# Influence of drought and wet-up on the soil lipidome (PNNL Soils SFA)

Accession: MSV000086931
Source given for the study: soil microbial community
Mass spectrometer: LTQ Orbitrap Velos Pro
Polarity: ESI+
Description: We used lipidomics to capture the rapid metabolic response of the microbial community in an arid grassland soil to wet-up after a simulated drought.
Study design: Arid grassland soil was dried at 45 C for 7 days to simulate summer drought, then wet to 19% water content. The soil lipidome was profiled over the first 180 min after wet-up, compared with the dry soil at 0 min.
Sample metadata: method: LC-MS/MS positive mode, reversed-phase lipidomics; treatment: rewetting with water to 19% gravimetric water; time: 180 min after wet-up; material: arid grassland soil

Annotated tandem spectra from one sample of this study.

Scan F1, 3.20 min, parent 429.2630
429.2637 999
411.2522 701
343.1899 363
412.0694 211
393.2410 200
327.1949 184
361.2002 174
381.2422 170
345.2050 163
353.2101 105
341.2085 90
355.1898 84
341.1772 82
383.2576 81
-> Ion C26H37O5+, likely [M+H]+ of C26H36O5; structure open. Estimated probability 0.92.
Peaks: 327.1949 = C21H27O3+; 343.1899 = C21H27O4+; 345.2050 = C21H29O4+; 353.2101 = C23H29O3+; 355.1898 = C22H27O4+; 361.2002 = C21H29O5+; 381.2422 = C25H33O3+; 383.2576 = C25H35O3+; 393.2410 = C26H33O3+; 411.2522 = C26H35O4+; 429.2637 = precursor

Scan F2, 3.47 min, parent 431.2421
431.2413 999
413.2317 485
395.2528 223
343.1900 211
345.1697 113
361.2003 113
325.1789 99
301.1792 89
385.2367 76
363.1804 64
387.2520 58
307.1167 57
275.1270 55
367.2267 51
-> Ion formula C25H35O6+; adduct and structure open. Estimated probability 0.97.
Peaks: 275.1270 = C16H19O4+; 301.1792 = C19H25O3+; 307.1167 = C16H19O6+; 325.1789 = C21H25O3+; 343.1900 = C21H27O4+; 345.1697 = C20H25O5+; 361.2003 = C21H29O5+; 363.1804 = C20H27O6+; 367.2267 = C24H31O3+; 385.2367 = C24H33O4+; 387.2520 = C24H35O4+; 413.2317 = C25H33O5+; 431.2413 = precursor

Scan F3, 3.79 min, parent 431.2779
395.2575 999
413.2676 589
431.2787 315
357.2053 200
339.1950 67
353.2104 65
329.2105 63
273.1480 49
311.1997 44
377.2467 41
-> Level 3: related to the [M+H]+ ion of a known compound, CC1CC2OC3(OC2C(C)(C)O)C1C1(C)CCC24CC25CCC(O)C(C)(C)C5CC=C4C1(C)C3O, with -C4H8 (-56.0626 Da). (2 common, 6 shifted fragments) So [M+H]+ of C26H38O5. The link is tentative.
Peaks: 377.2467 = C26H33O2+; 395.2575 = C26H35O3+; 413.2676 = C26H37O4+; 431.2787 = precursor

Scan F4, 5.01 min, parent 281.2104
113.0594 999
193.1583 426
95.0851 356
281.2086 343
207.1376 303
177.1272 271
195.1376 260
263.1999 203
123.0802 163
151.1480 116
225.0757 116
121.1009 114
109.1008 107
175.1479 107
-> Ion formula C17H29O3+; adduct and structure open. Estimated probability 0.98.
Peaks: 95.0851 = C7H11+; 109.1008 = C8H13+; 113.0594 = C6H9O2+; 121.1009 = C9H13+; 123.0802 = C8H11O+; 151.1480 = C11H19+; 175.1479 = C13H19+; 177.1272 = C12H17O+; 193.1583 = C13H21O+; 195.1376 = C12H19O2+; 207.1376 = C13H19O2+; 263.1999 = C17H27O2+; 281.2086 = precursor

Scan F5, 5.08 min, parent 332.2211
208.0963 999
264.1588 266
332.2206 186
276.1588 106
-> Ion formula C20H30NO3+; adduct and structure open. Estimated probability 0.99.
Peaks: 208.0963 = C11H14NO3+; 264.1588 = C15H22NO3+; 276.1588 = C16H22NO3+; 332.2206 = precursor

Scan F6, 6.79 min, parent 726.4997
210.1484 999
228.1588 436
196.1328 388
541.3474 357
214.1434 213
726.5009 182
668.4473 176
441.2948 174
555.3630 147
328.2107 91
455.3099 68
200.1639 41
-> Ion formula C37H68N5O9+; adduct and structure open. Another ion of the same compound would help confirm this. Estimated probability 0.90.
Peaks: 196.1328 = C11H18NO2+; 200.1639 = C11H22NO2+; 210.1484 = C12H20NO2+; 214.1434 = C11H20NO3+; 228.1588 = C12H22NO3+; 328.2107 = C17H30NO5+; 441.2948 = C23H41N2O6+; 455.3099 = C24H43N2O6+; 541.3474 = C28H49N2O8+; 555.3630 = C29H51N2O8+; 668.4473 = C35H62N3O9+; 726.5009 = precursor

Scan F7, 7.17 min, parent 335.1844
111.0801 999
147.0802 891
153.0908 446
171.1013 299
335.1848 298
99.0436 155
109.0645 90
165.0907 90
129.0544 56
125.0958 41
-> Best ion formula, uncertain: C19H27O5+. Estimated probability 0.52.
Peaks: 99.0436 = C5H7O2+; 109.0645 = C7H9O+; 111.0801 = C7H11O+; 125.0958 = C8H13O+; 129.0544 = C6H9O3+; 147.0802 = C10H11O+; 153.0908 = C9H13O2+; 165.0907 = C10H13O2+; 171.1013 = C9H15O3+; 335.1848 = precursor

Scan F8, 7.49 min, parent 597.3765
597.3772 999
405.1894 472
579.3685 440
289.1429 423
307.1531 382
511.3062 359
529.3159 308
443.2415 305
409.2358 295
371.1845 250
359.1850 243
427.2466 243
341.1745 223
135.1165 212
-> Ion formula C36H53O7+; adduct and structure open. Class: Prenol lipids. Estimated probability 0.92.
Peaks: 135.1165 = C10H15+; 289.1429 = C17H21O4+; 307.1531 = C17H23O5+; 341.1745 = C21H25O4+; 359.1850 = C21H27O5+; 371.1845 = C22H27O5+; 405.1894 = C22H29O7+; 409.2358 = C26H33O4+; 427.2466 = C26H35O5+; 443.2415 = C26H35O6+; 529.3159 = C31H45O7+; 579.3685 = C36H51O6+; 597.3772 = precursor

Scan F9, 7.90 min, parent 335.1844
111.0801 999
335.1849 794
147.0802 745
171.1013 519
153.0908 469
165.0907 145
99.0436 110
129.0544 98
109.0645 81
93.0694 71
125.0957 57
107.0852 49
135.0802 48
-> Best ion formula, uncertain: C19H27O5+. Estimated probability 0.52.
Peaks: 93.0694 = C7H9+; 99.0436 = C5H7O2+; 107.0852 = C8H11+; 109.0645 = C7H9O+; 111.0801 = C7H11O+; 125.0957 = C8H13O+; 129.0544 = C6H9O3+; 135.0802 = C9H11O+; 147.0802 = C10H11O+; 153.0908 = C9H13O2+; 165.0907 = C10H13O2+; 171.1013 = C9H15O3+; 335.1849 = precursor

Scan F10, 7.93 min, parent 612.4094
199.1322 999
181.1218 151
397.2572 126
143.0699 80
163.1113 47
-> Ion C33H58NO9+, likely [M+NH4]+ of C33H54O9; structure open. Class: Macrolides and analogues. Estimated probability 0.98.
Ranked candidates for C33H54O9 [M+NH4]+: CCC1CC2CCC(O2)C(C)C(=O)OC(CC)CC2CCC(O2)C(C)C(=O)OC(CC)CC2CCC(O2)C(C)C(=O)O1 (in silico), p=0.16; something else, p=0.84
Peaks: 143.0699 = C7H11O3+; 163.1113 = C11H15O+; 181.1218 = C11H17O2+; 199.1322 = C11H19O3+; 397.2572 = C22H37O6+

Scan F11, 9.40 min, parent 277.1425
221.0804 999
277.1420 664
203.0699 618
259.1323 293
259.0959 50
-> Ion formula C16H21O4+; adduct and structure open. Estimated probability 1.00.
Peaks: 203.0699 = C12H11O3+; 221.0804 = C12H13O4+; 259.1323 = C16H19O3+; 277.1420 = precursor

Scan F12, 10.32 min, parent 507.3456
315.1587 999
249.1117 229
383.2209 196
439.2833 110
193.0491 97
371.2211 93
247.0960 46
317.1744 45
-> Formula only (level 4): ion C33H47O4+; adduct uncertain.
Peaks: 193.0491 = C10H9O4+; 247.0960 = C14H15O4+; 249.1117 = C14H17O4+; 315.1587 = C19H23O4+; 317.1744 = C19H25O4+; 371.2211 = C23H31O4+; 383.2209 = C24H31O4+; 439.2833 = C28H39O4+
